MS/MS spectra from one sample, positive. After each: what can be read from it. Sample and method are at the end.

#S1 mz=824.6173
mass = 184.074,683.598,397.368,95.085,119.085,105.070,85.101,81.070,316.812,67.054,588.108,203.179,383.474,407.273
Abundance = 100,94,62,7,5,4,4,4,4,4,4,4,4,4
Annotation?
Ion formula C47H87NO8P+; adduct and structure open. Class: Glycerophospholipids.
Assigned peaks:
683.598 C45H79O4+
397.368 C25H49O3+
184.074 C5H15NO4P+
119.085 C9H11+
105.070 C8H9+
95.085 C7H11+
85.101 C6H13+

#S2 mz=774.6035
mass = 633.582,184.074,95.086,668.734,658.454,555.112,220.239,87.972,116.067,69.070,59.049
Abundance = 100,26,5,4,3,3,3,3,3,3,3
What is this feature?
Ion formula C43H85NO8P+; adduct and structure open. Class: Glycerophospholipids.
Assigned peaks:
633.582 C41H77O4+
184.074 C5H15NO4P+
95.086 C7H11+

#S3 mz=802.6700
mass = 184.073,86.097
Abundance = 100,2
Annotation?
ether phosphatidylcholine; PC O-38:1; C46H92NO7P; [M+H]+.
Assigned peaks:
184.073 C5H15NO4P+

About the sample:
Organism or sample type: Homo sapiens
MS platform: Thermo Q Exactive Orbitrap
This injection: material: LNCaP AI cells; strain: LNCaP AI; extract: butanol-methanol (1:1); method: positive polarity, reversed-phase C18; chromatography: Reversed phase; Acquity CSH C18 (100 x 2.1mm, 1.7um)
Dataset: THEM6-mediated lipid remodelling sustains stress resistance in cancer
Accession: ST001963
